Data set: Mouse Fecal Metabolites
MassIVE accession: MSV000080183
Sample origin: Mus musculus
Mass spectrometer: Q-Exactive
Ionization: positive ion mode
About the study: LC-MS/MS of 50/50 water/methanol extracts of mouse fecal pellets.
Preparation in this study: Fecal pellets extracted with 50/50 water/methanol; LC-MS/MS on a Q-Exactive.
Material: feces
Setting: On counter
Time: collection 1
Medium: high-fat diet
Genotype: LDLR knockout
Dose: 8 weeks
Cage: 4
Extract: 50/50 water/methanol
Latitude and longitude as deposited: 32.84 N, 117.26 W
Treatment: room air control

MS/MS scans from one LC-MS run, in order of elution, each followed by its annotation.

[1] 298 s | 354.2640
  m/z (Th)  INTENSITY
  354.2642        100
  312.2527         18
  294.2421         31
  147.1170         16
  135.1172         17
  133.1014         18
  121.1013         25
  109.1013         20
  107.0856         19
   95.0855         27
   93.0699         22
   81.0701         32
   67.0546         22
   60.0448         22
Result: Ion formula C20H36NO4+; adduct and structure open.
Fragment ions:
  60.0448 C2H6NO+
  67.0546 C5H7+
  81.0701 C6H9+
  93.0699 C7H9+
  95.0855 C7H11+
  107.0856 C8H11+
  109.1013 C8H13+
  121.1013 C9H13+
  133.1014 C10H13+
  135.1172 C10H15+
  147.1170 C11H15+
  294.2421 C18H32NO2+
  312.2527 C18H34NO3+
  354.2642 precursor

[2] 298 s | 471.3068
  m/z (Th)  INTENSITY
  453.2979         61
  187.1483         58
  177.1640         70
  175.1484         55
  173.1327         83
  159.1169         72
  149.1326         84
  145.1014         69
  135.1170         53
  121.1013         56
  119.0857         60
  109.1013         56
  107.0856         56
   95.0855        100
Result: Ion formula C29H43O5+; adduct and structure open.
Fragment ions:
  95.0855 C7H11+
  107.0856 C8H11+
  109.1013 C8H13+
  119.0857 C9H11+
  121.1013 C9H13+
  135.1170 C10H15+
  145.1014 C11H13+
  149.1326 C11H17+
  159.1169 C12H15+
  173.1327 C13H17+
  175.1484 C13H19+
  177.1640 C13H21+
  187.1483 C14H19+
  453.2979 C29H41O4+

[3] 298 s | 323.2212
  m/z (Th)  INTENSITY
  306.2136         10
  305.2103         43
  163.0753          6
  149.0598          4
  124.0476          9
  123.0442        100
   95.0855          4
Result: Ion formula C19H31O4+; adduct and structure open.
Fragment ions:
  95.0855 C7H11+
  123.0442 C7H7O2+
  149.0598 C9H9O2+
  163.0753 C10H11O2+
  305.2103 C19H29O3+

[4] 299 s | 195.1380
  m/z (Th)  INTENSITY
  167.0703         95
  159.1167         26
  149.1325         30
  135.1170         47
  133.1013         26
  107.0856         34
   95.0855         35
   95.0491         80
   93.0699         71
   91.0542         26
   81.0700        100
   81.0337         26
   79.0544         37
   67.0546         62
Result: Ion formula C12H19O2+; adduct and structure open.
Fragment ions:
  67.0546 C5H7+
  79.0544 C6H7+
  81.0337 C5H5O+
  81.0700 C6H9+
  91.0542 C7H7+
  93.0699 C7H9+
  95.0491 C6H7O+
  95.0855 C7H11+
  107.0856 C8H11+
  133.1013 C10H13+
  135.1170 C10H15+
  149.1325 C11H17+
  159.1167 C12H15+

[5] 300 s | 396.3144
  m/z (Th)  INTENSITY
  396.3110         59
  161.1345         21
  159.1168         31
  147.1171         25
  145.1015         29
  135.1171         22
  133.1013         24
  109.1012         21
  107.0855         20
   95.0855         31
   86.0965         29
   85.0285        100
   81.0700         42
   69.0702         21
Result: Ion formula C23H42NO4+; adduct and structure open. Class: Fatty Acyls.
Fragment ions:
  69.0702 C5H9+
  81.0700 C6H9+
  85.0285 C4H5O2+
  86.0965 C5H12N+
  95.0855 C7H11+
  107.0855 C8H11+
  109.1012 C8H13+
  133.1013 C10H13+
  135.1171 C10H15+
  145.1015 C11H13+
  147.1171 C11H15+
  159.1168 C12H15+
  396.3110 precursor

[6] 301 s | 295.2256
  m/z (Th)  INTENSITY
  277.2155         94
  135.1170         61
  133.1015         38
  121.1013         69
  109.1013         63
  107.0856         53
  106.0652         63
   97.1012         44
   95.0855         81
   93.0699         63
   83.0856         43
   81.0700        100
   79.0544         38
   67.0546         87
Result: Ion formula C18H31O3+; adduct and structure open.
Fragment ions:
  67.0546 C5H7+
  79.0544 C6H7+
  81.0700 C6H9+
  83.0856 C6H11+
  93.0699 C7H9+
  95.0855 C7H11+
  97.1012 C7H13+
  107.0856 C8H11+
  109.1013 C8H13+
  121.1013 C9H13+
  133.1015 C10H13+
  135.1170 C10H15+
  277.2155 C18H29O2+

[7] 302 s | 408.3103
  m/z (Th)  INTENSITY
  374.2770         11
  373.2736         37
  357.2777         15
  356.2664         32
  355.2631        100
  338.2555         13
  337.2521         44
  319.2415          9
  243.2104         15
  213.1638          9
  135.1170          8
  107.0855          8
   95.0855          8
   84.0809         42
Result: Ion formula C24H42NO4+; adduct and structure open. Class: Steroids and steroid derivatives.
Fragment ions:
  95.0855 C7H11+
  107.0855 C8H11+
  135.1170 C10H15+
  213.1638 C16H21+
  243.2104 C18H27+
  319.2415 C24H31+
  337.2521 C24H33O+
  355.2631 C24H35O2+
  373.2736 C24H37O3+

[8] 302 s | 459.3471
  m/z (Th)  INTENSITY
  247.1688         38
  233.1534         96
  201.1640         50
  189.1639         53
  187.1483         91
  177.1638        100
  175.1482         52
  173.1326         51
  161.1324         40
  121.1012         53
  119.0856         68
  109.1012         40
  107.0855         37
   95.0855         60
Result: Ion C29H47O4+, likely [M+H]+ of C29H46O4; structure open. Class: Prenol lipids.
Fragment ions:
  95.0855 C7H11+
  107.0855 C8H11+
  109.1012 C8H13+
  119.0856 C9H11+
  121.1012 C9H13+
  161.1324 C12H17+
  173.1326 C13H17+
  175.1482 C13H19+
  177.1638 C13H21+
  187.1483 C14H19+
  189.1639 C14H21+
  201.1640 C15H21+
  233.1534 C15H21O2+
  247.1688 C16H23O2+

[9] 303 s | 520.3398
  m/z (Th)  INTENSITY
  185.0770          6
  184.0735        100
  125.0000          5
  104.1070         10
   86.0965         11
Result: Lipid: LPC 18:2 (C26H50NO7P, [M+H]+). The chain is known only by its carbons and double bonds.
Fragment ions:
  86.0965 C5H12N+
  104.1070 C5H14NO+
  125.0000 C2H6O4P+
  184.0735 C5H15NO4P+

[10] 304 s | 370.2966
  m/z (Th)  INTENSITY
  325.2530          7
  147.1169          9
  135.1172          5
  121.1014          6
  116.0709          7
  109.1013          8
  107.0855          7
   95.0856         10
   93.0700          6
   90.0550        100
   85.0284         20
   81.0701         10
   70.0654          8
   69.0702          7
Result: Ion formula C21H40NO4+; adduct and structure open. Class: Carboxylic acids and derivatives.
Fragment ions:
  69.0702 C5H9+
  70.0654 C4H8N+
  81.0701 C6H9+
  85.0284 C4H5O2+
  90.0550 C3H8NO2+
  93.0700 C7H9+
  95.0856 C7H11+
  107.0855 C8H11+
  109.1013 C8H13+
  116.0709 C5H10NO2+
  121.1014 C9H13+
  135.1172 C10H15+
  147.1169 C11H15+

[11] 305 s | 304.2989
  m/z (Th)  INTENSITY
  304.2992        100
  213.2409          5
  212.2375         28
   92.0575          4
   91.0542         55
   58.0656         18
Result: [M]+ of C21H38N: Benzododecinium, CCCCCCCCCCCC[N+](C)(C)Cc1ccccc1, or an isomer much like it. Class: Benzene and substituted derivatives.
Possible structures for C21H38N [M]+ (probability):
  95% Benzododecinium, CCCCCCCCCCCC[N+](C)(C)Cc1ccccc1
  5% not listed
Fragment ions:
  58.0656 C3H8N+
  91.0542 C7H7+
  212.2375 C14H30N+
  304.2992 precursor

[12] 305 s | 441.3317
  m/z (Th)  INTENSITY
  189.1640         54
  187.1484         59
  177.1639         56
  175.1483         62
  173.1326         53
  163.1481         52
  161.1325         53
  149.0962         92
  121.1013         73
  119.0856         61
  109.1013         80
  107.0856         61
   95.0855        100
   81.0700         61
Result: Ion formula C29H45O3+; adduct and structure open.
Fragment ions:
  81.0700 C6H9+
  95.0855 C7H11+
  107.0856 C8H11+
  109.1013 C8H13+
  119.0856 C9H11+
  121.1013 C9H13+
  149.0962 C10H13O+
  161.1325 C12H17+
  163.1481 C12H19+
  173.1326 C13H17+
  175.1483 C13H19+
  177.1639 C13H21+
  187.1484 C14H19+
  189.1640 C14H21+

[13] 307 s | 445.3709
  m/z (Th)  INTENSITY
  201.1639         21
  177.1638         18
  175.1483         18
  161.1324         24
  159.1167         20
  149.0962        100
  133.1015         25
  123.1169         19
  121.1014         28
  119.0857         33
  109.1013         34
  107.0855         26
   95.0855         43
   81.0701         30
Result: Ion formula C29H49O3+; adduct and structure open. This ion alone may not settle the call.
Fragment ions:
  81.0701 C6H9+
  95.0855 C7H11+
  107.0855 C8H11+
  109.1013 C8H13+
  119.0857 C9H11+
  121.1014 C9H13+
  123.1169 C9H15+
  133.1015 C10H13+
  149.0962 C10H13O+
  159.1167 C12H15+
  161.1324 C12H17+
  175.1483 C13H19+
  177.1638 C13H21+
  201.1639 C15H21+

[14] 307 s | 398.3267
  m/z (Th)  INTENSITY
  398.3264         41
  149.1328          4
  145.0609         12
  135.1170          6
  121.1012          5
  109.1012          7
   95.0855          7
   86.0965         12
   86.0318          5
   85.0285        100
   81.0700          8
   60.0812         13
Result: [M+H]+ of CAR 16:1, C23H43NO4 (rule-based lipid annotation). The chain is known only by its carbons and double bonds.
Fragment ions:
  60.0812 C3H10N+
  81.0700 C6H9+
  85.0285 C4H5O2+
  86.0965 C5H12N+
  95.0855 C7H11+
  109.1012 C8H13+
  121.1012 C9H13+
  135.1170 C10H15+
  149.1328 C11H17+
  398.3264 precursor

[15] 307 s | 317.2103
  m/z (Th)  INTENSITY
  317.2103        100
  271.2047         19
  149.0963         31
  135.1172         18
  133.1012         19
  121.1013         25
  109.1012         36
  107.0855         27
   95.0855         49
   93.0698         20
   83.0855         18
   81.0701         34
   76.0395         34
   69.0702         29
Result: Ion formula C20H29O3+; adduct and structure open.
Possible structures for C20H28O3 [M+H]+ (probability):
  8% hydroxyretinoate, CC(C=CC1=C(C)C(O)CCC1(C)C)=CC=CC(C)=CC(=O)O
  4% 12-hydroxy-kaura-9(11),16-dien-18-oic acid, C=C1CC23CCC4C(C)(C(=O)O)CCCC4(C)C2=CC(O)C1C3
  88% not listed
Fragment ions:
  69.0702 C5H9+
  81.0701 C6H9+
  83.0855 C6H11+
  93.0698 C7H9+
  95.0855 C7H11+
  107.0855 C8H11+
  109.1012 C8H13+
  121.1013 C9H13+
  133.1012 C10H13+
  135.1172 C10H15+
  149.0963 C10H13O+
  271.2047 C19H27O+
  317.2103 precursor

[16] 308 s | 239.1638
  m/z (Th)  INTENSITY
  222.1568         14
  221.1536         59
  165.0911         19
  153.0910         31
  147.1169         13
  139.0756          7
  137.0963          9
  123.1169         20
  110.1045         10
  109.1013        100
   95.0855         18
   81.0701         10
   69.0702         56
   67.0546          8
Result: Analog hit: 6-[(2Z)-pent-2-en-1-yl]oxan-2-one | CCC=CCC1CCCC(=O)O1 | [M+H]+ | delta +70.0419 | +C4H6O. Ion C14H23O3+, neutral C14H22O3. Treat the relationship as a lead only.
Fragment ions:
  67.0546 C5H7+
  69.0702 C5H9+
  81.0701 C6H9+
  95.0855 C7H11+
  109.1013 C8H13+
  123.1169 C9H15+
  137.0963 C9H13O+
  139.0756 C8H11O2+
  153.0910 C9H13O2+
  165.0911 C10H13O2+
  221.1536 C14H21O2+

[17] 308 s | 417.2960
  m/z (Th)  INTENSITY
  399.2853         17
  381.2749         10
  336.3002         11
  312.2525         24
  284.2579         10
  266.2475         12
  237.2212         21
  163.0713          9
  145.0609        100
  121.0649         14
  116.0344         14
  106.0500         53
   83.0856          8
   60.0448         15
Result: Ion C21H41N2O6+, likely [M+H]+ of C21H40N2O6; structure open. Class: Carboxylic acids and derivatives.
Possible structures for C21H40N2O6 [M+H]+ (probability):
  15% CCCCCCCCCCCCCC(O)CC(=O)NCC(=O)NC(CO)C(=O)O (in silico)
  6% CC(C)CCCCCCCCCCC(O)CC(=O)NCC(=O)NC(CO)C(=O)O (in silico)
  79% not listed
Fragment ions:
  60.0448 C2H6NO+
  83.0856 C6H11+
  106.0500 C3H8NO3+
  116.0344 C4H6NO3+
  121.0649 C8H9O+
  145.0609 C5H9N2O3+
  163.0713 C5H11N2O4+
  237.2212 C16H29O+
  266.2475 C17H32NO+
  284.2579 C17H34NO2+
  312.2525 C18H34NO3+
  381.2749 C21H37N2O4+
  399.2853 C21H39N2O5+

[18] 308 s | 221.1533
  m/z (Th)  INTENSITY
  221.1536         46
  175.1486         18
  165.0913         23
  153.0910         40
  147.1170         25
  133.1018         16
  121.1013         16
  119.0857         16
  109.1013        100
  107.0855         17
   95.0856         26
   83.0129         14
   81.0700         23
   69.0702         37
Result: Ion formula C14H21O2+; adduct and structure open.
Fragment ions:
  69.0702 C5H9+
  81.0700 C6H9+
  83.0129 C4H3O2+
  95.0856 C7H11+
  107.0855 C8H11+
  109.1013 C8H13+
  119.0857 C9H11+
  121.1013 C9H13+
  133.1018 C10H13+
  147.1170 C11H15+
  153.0910 C9H13O2+
  165.0913 C10H13O2+
  175.1486 C13H19+
  221.1536 precursor

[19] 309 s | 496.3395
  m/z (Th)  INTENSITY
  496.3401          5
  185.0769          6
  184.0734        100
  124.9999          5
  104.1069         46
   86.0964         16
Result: Lipid: LPC 16:0 (C24H50NO7P, [M+H]+).
Fragment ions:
  86.0964 C5H12N+
  104.1069 C5H14NO+
  124.9999 C2H6O4P+
  184.0734 C5H15NO4P+
  496.3401 precursor

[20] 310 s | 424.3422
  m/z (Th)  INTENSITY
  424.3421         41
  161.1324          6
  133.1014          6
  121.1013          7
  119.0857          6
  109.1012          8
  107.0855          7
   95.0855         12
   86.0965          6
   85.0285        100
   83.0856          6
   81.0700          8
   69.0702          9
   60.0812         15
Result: Ion formula C25H46NO4+; adduct and structure open. Class: Fatty Acyls.
Fragment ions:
  60.0812 C3H10N+
  69.0702 C5H9+
  81.0700 C6H9+
  83.0856 C6H11+
  85.0285 C4H5O2+
  86.0965 C5H12N+
  95.0855 C7H11+
  107.0855 C8H11+
  109.1012 C8H13+
  119.0857 C9H11+
  121.1013 C9H13+
  133.1014 C10H13+
  161.1324 C12H17+
  424.3421 precursor
